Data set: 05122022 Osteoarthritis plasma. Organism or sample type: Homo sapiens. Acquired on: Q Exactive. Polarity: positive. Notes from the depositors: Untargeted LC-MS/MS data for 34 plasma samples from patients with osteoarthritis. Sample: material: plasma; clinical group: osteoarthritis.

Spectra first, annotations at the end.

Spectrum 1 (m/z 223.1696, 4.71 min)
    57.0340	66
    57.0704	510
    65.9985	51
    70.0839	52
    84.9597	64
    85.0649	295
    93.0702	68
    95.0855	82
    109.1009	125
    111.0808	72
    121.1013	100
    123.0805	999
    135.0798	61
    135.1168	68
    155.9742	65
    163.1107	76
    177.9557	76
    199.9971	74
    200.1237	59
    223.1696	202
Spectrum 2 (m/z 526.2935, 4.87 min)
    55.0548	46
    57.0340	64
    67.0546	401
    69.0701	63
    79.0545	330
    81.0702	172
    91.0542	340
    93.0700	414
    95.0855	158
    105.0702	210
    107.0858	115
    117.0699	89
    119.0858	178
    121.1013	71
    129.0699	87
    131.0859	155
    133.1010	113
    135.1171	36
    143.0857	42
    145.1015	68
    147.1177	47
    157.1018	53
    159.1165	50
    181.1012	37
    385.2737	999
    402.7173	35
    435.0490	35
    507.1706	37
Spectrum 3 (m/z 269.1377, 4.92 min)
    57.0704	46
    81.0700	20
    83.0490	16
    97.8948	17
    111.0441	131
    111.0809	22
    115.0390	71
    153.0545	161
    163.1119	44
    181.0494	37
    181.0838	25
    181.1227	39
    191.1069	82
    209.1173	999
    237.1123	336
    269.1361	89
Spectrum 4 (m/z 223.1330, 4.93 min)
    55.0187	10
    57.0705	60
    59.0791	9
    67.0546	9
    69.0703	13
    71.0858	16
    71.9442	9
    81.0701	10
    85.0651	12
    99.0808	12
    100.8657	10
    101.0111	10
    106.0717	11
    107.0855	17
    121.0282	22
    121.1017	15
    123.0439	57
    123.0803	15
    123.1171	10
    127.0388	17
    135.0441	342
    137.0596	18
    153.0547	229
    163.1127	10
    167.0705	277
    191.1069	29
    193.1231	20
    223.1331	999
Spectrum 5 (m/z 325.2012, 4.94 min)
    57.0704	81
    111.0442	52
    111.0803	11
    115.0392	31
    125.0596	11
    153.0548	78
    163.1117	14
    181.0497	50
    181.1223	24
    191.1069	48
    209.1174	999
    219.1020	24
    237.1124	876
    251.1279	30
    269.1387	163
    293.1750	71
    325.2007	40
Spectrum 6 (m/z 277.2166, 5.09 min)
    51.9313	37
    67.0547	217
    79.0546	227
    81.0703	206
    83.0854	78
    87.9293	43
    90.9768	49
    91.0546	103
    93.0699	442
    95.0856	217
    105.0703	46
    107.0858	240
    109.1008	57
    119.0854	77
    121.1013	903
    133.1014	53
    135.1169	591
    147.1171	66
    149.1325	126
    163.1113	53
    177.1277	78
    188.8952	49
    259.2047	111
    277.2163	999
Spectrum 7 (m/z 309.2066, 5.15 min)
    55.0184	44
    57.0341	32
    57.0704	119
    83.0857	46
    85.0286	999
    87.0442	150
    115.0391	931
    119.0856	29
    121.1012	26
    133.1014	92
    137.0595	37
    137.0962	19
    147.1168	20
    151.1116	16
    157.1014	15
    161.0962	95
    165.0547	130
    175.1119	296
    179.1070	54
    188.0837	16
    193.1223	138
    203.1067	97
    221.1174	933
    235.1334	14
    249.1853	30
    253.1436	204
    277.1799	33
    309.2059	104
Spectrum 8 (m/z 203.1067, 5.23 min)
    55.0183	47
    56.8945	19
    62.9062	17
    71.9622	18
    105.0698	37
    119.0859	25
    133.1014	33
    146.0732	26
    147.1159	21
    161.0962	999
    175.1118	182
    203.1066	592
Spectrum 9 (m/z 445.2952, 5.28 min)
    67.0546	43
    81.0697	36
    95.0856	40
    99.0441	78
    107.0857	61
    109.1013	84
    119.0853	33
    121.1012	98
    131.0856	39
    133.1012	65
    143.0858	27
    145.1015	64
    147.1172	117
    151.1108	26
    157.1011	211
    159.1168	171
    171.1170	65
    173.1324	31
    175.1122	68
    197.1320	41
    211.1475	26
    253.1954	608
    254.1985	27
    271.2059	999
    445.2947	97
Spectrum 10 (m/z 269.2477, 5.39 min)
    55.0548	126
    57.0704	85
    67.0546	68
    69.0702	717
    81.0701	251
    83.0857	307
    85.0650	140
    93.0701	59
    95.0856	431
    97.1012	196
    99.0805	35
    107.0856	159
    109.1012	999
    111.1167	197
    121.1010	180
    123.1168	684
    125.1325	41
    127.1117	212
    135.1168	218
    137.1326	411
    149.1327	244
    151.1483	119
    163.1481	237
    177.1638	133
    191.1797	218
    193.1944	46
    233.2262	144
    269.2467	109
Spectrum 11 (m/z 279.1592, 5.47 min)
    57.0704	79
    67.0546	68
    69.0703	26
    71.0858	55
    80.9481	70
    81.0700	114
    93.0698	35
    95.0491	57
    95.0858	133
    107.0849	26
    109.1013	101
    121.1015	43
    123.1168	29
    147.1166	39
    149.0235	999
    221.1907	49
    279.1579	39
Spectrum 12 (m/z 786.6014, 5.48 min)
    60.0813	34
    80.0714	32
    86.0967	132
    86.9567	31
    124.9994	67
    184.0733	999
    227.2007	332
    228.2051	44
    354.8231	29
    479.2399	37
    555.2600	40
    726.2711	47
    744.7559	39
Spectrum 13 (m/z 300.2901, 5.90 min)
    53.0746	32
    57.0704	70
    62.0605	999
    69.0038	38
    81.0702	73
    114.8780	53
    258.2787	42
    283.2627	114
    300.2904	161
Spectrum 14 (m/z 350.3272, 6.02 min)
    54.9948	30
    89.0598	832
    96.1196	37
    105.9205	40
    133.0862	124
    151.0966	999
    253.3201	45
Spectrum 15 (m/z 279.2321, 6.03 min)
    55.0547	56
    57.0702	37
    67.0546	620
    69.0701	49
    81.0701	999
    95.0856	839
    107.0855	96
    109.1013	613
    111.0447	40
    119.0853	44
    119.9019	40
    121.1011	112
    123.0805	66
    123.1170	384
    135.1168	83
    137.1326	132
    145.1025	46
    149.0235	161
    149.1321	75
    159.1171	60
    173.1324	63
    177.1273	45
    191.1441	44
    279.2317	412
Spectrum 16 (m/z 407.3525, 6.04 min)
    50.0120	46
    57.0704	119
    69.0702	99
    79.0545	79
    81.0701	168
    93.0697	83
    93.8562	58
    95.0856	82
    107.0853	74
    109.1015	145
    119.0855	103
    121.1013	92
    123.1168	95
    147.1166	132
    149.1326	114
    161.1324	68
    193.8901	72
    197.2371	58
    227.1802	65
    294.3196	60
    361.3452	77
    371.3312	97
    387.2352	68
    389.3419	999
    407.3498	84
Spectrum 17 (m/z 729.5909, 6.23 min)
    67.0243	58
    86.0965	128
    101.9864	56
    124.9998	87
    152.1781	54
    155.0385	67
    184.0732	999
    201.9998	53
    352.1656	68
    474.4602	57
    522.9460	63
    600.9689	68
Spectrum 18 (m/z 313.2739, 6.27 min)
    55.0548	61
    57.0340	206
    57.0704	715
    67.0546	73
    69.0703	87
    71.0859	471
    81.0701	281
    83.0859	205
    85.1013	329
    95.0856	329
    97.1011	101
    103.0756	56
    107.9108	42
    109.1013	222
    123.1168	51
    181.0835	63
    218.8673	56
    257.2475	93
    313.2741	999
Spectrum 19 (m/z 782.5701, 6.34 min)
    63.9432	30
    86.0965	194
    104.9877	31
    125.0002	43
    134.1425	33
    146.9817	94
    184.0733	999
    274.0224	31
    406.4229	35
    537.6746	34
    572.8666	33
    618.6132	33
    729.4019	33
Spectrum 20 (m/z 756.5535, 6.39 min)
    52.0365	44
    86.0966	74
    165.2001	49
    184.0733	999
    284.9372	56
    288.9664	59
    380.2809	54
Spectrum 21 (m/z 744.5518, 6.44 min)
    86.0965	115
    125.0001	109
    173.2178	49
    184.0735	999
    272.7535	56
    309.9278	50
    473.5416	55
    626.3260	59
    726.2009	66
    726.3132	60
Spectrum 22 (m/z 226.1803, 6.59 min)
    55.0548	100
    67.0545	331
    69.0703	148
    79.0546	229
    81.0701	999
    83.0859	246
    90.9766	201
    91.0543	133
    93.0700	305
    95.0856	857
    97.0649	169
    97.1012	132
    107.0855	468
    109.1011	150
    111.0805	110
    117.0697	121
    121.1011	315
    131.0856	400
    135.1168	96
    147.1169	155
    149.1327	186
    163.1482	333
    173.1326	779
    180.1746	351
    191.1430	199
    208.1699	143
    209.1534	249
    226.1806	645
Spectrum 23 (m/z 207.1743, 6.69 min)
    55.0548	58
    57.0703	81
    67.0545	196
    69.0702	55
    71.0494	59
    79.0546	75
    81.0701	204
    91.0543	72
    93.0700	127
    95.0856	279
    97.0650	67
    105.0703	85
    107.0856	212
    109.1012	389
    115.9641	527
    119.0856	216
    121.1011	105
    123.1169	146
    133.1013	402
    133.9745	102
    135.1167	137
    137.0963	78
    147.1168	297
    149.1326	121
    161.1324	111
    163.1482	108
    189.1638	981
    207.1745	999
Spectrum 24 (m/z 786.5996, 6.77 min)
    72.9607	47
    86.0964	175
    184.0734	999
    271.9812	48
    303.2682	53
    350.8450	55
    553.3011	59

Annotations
1 (223.1696): The ion is C14H23O2+.
Annotated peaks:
223.1696 precursor
135.1168 C10H15+ (C4H8O2 lost)
135.0798 C9H11O+ (C5H12O lost)
123.0805 C8H11O+
121.1013 C9H13+
111.0808 C7H11O+
109.1009 C8H13+
95.0855 C7H11+
93.0702 C7H9+
85.0649 C5H9O+
57.0704 C4H9+
57.0340 C3H5O+
2 (526.2935): [M+H]+ of LPE 22:6, C27H44NO7P (rule-based lipid annotation).
Annotated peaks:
385.2737 C25H37O3+
159.1165 C12H15+
157.1018 C12H13+
147.1177 C11H15+
145.1015 C11H13+
143.0857 C11H11+
133.1010 C10H13+
131.0859 C10H11+
129.0699 C10H9+
121.1013 C9H13+
119.0858 C9H11+
117.0699 C9H9+
107.0858 C8H11+
105.0702 C8H9+
95.0855 C7H11+
93.0700 C7H9+
91.0542 C7H7+
81.0702 C6H9+
79.0545 C6H7+
69.0701 C5H9+
67.0546 C5H7+
57.0340 C3H5O+
55.0548 C4H7+
3 (269.1377): C14H21O5+; most likely C14H20O5 as [M+H]+. No structure assigned. (p = 0.99).
Possible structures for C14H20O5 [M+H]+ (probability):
methyl 5-(4,4-dimethyl-2,6-dioxocyclohexyl)-5-oxopentanoate, COC(=O)CCCC(=O)C1C(=O)CC(C)(C)CC1=O: 0.18
COC(=O)CC1CCOC(=O)C12CC(C)(C)CC2=O: 0.12
COC(=O)CCC(O)=C1C(=O)CC(C)(C)C(C)C1=O (in silico): 0.04
none of these: 0.66
Annotated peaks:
269.1361 precursor
237.1123 C13H17O4+ (CH4O lost)
209.1173 C12H17O3+ (C2H4O2 lost)
191.1069 C12H15O2+ (C2H6O3 lost)
163.1119 C11H15O+
153.0545 C8H9O3+
115.0390 C5H7O3+
111.0441 C6H7O2+
57.0704 C4H9+
4 (223.1330): The ion is C13H19O3+. (p = 0.99).
Annotated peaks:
223.1331 precursor
193.1231 C12H17O2+ (CH2O lost)
191.1069 C12H15O2+ (CH4O lost)
167.0705 C9H11O3+ (C4H8 lost)
153.0547 C8H9O3+ (C5H10 lost)
137.0596 C8H9O2+ (C5H10O lost)
135.0441 C8H7O2+ (C5H12O lost)
127.0388 C6H7O3+ (C7H12 lost)
123.0803 C8H11O+
123.0439 C7H7O2+
121.1017 C9H13+
121.0282 C7H5O2+
107.0855 C8H11+
71.0858 C5H11+
57.0705 C4H9+
5 (325.2012): Tentative composition C18H29O5+. (p = 0.84).
Annotated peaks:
325.2007 precursor
293.1750 C17H25O4+ (CH4O lost)
269.1387 C14H21O5+ (C4H8 lost)
237.1124 C13H17O4+ (C5H12O lost)
209.1174 C12H17O3+
191.1069 C12H15O2+
181.0497 C9H9O4+
153.0548 C8H9O3+
111.0442 C6H7O2+
57.0704 C4H9+
6 (277.2166): The ion is C18H29O2+. Class: Fatty Acyls.
Annotated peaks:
277.2163 precursor
177.1277 C12H17O+
163.1113 C11H15O+
149.1325 C11H17+
147.1171 C11H15+
135.1169 C10H15+
133.1014 C10H13+
121.1013 C9H13+
119.0854 C9H11+
109.1008 C8H13+
107.0858 C8H11+
105.0703 C8H9+
95.0856 C7H11+
93.0699 C7H9+
91.0546 C7H7+
83.0854 C6H11+
81.0703 C6H9+
79.0546 C6H7+
67.0547 C5H7+
7 (309.2066): The ion is C18H29O4+. (p = 0.97).
Annotated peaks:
309.2059 precursor
253.1436 C14H21O4+ (C4H8 lost)
221.1174 C13H17O3+ (C5H12O lost)
193.1223 C12H17O2+
179.1070 C11H15O2+
175.1119 C12H15O+
165.0547 C9H9O3+
161.0962 C11H13O+
133.1014 C10H13+
115.0391 C5H7O3+
87.0442 C4H7O2+
85.0286 C4H5O2+
83.0857 C6H11+
57.0704 C4H9+
55.0184 C3H3O+
8 (203.1067): The ion is C13H15O2+. (p = 1.00).
Annotated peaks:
203.1066 precursor
175.1118 C12H15O+ (CO lost)
161.0962 C11H13O+ (C2H2O lost)
55.0183 C3H3O+
9 (445.2952): The ion is C27H41O5+.
Annotated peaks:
445.2947 precursor
271.2059 C19H27O+
253.1954 C19H25+
197.1320 C15H17+
175.1122 C12H15O+
171.1170 C13H15+
159.1168 C12H15+
157.1011 C12H13+
147.1172 C11H15+
145.1015 C11H13+
133.1012 C10H13+
121.1012 C9H13+
109.1013 C8H13+
107.0857 C8H11+
99.0441 C5H7O2+
95.0856 C7H11+
67.0546 C5H7+
10 (269.2477): Level 3: related to FA 16:1, with +CH2 (+14.0157 Da). That gives C17H32O2 ([M+H]+). Suggests one more CH2 (methylated form or homolog). The scaffold is a hypothesis.
Annotated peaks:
269.2467 precursor
191.1797 C14H23+ (C3H10O2 lost)
151.1483 C11H19+
137.1326 C10H17+
135.1168 C10H15+
127.1117 C8H15O+
125.1325 C9H17+
123.1168 C9H15+
121.1010 C9H13+
111.1167 C8H15+
109.1012 C8H13+
107.0856 C8H11+
99.0805 C6H11O+
97.1012 C7H13+
95.0856 C7H11+
93.0701 C7H9+
85.0650 C5H9O+
83.0857 C6H11+
81.0701 C6H9+
69.0702 C5H9+
67.0546 C5H7+
57.0704 C4H9+
55.0548 C4H7+
11 (279.1592): Tentative: Dibutyl phthalate (C16H22O4, [M+H]+), CCCCOC(=O)c1ccccc1C(=O)OCCCC, or a close isomer. Could also be O=C1CCC2(CC1)OOC1(O2)C2CC3CC(C2)CC1C3.
Annotated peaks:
279.1579 precursor
149.0235 C8H5O3+
123.1168 C9H15+
121.1015 C9H13+
109.1013 C8H13+
95.0858 C7H11+
81.0700 C6H9+
69.0703 C5H9+
67.0546 C5H7+
57.0704 C4H9+
12 (786.6014): Level 3: PC 36:2 | C44H84NO8P | [M+H]+. Sum composition; the individual chains are not resolved.
Annotated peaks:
227.2007 C14H27O2+
184.0733 C5H15NO4P+
124.9994 C2H6O4P+
86.0967 C5H12N+
13 (300.2901): Level 3: NAE 16:0 | C18H37NO2 | [M+H]+. Branching and the place of the chain on the backbone are not determined.
Annotated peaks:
300.2904 precursor
283.2627 C18H35O2+ (NH3 lost)
258.2787 C16H36NO+ (C2H2O lost)
81.0702 C6H9+
62.0605 C2H8NO+
57.0704 C4H9+
14 (350.3272): C19H44NO4+; most likely C19H40O4 as [M+NH4]+. No structure assigned.
Possible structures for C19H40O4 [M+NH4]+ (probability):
2-[2-(2-tridecoxyethoxy)ethoxy]ethanol, CCCCCCCCCCCCCOCCOCCOCCO: 0.50
2-[2-(2-tridecan-2-yloxyethoxy)ethoxy]ethanol, CCCCCCCCCCCC(C)OCCOCCOCCO: 0.09
none of these: 0.41
Annotated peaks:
151.0966 C6H15O4+
15 (279.2321): The ion is C18H31O2+. (p = 1.00).
Annotated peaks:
279.2317 precursor
191.1441 C13H19O+ (C5H12O lost)
177.1273 C12H17O+
149.1321 C11H17+
137.1326 C10H17+
135.1168 C10H15+
123.1170 C9H15+
123.0805 C8H11O+
121.1011 C9H13+
119.0853 C9H11+
109.1013 C8H13+
107.0855 C8H11+
95.0856 C7H11+
81.0701 C6H9+
69.0701 C5H9+
67.0546 C5H7+
55.0547 C4H7+
16 (407.3525): The ion is C26H47O3+.
Annotated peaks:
407.3498 precursor
389.3419 C26H45O2+ (H2O lost)
371.3312 C26H43O+ (2 H2O lost)
161.1324 C12H17+
149.1326 C11H17+
147.1166 C11H15+
123.1168 C9H15+
121.1013 C9H13+
119.0855 C9H11+
109.1015 C8H13+
107.0853 C8H11+
95.0856 C7H11+
93.0697 C7H9+
81.0701 C6H9+
79.0545 C6H7+
69.0702 C5H9+
57.0704 C4H9+
17 (729.5909): SM 36:2;O2, C41H81N2O6P, [M+H]+; sphingomyelin by its class-specific fragments. Only the total of carbons and double bonds is known.
Annotated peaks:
184.0732 C5H15NO4P+
124.9998 C2H6O4P+
86.0965 C5H12N+
18 (313.2739): The ion is C19H37O3+.
Annotated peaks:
313.2741 precursor
257.2475 C16H33O2+ (C3H4O lost)
123.1168 C9H15+
109.1013 C8H13+
103.0756 C5H11O2+
97.1011 C7H13+
95.0856 C7H11+
85.1013 C6H13+
83.0859 C6H11+
81.0701 C6H9+
71.0859 C5H11+
69.0703 C5H9+
67.0546 C5H7+
57.0704 C4H9+
57.0340 C3H5O+
55.0548 C4H7+
19 (782.5701): The ion is C42H82NNaO8P+. (p = 0.95).
Annotated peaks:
146.9817 C2H5NaO4P+
86.0965 C5H12N+
20 (756.5535): phosphatidylcholine; PC 34:3; C42H78NO8P; [M+H]+.
Annotated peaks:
380.2809 C22H38NO4+
184.0733 C5H15NO4P+
86.0966 C5H12N+
21 (744.5518): The ion is C41H79NO8P+.
Annotated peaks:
184.0735 C5H15NO4P+
125.0001 C2H6O4P+
86.0965 C5H12N+
22 (226.1803): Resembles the [M+H-H2O]+ spectrum of Brassylic acid (O=C(O)CCCCCCCCCCCC(=O)O, m/z 227.1642); the precursor differs by +HN -O. That gives C13H24NO2+. The formula is firmer than the structure.
Annotated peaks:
226.1806 precursor
209.1534 C13H21O2+ (NH3 lost)
208.1699 C13H22NO+ (H2O lost)
191.1430 C13H19O+ (H2O + NH3 lost)
180.1746 C12H22N+ (CH2O2 lost)
173.1326 C13H17+ (2 H2O + NH3 lost)
163.1482 C12H19+ (CH5NO2 lost)
149.1327 C11H17+ (C2H7NO2 lost)
147.1169 C11H15+ (C2H9NO2 lost)
135.1168 C10H15+ (C3H9NO2 lost)
131.0856 C10H11+ (C3H13NO2 lost)
121.1011 C9H13+
117.0697 C9H9+
111.0805 C7H11O+
109.1011 C8H13+
107.0855 C8H11+
97.1012 C7H13+
97.0649 C6H9O+
95.0856 C7H11+
93.0700 C7H9+
91.0543 C7H7+
83.0859 C6H11+
81.0701 C6H9+
79.0546 C6H7+
23 (207.1743): The ion is C14H23O+.
Annotated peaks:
207.1745 precursor
189.1638 C14H21+ (H2O lost)
163.1482 C12H19+ (C2H4O lost)
161.1324 C12H17+ (C2H6O lost)
149.1326 C11H17+ (C3H6O lost)
147.1168 C11H15+ (C3H8O lost)
137.0963 C9H13O+ (C5H10 lost)
135.1167 C10H15+ (C4H8O lost)
133.1013 C10H13+ (C4H10O lost)
123.1169 C9H15+ (C5H8O lost)
121.1011 C9H13+ (C5H10O lost)
119.0856 C9H11+ (C5H12O lost)
109.1012 C8H13+ (C6H10O lost)
107.0856 C8H11+
105.0703 C8H9+
97.0650 C6H9O+
95.0856 C7H11+
93.0700 C7H9+
91.0543 C7H7+
81.0701 C6H9+
79.0546 C6H7+
71.0494 C4H7O+
69.0702 C5H9+
67.0545 C5H7+
57.0703 C4H9+
55.0548 C4H7+
24 (786.5996): PC 36:2, C44H84NO8P, [M+H]+; phosphatidylcholine by its class-specific fragments. Only the total of carbons and double bonds is known.
Annotated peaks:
303.2682 C21H35O+
184.0734 C5H15NO4P+
86.0964 C5H12N+
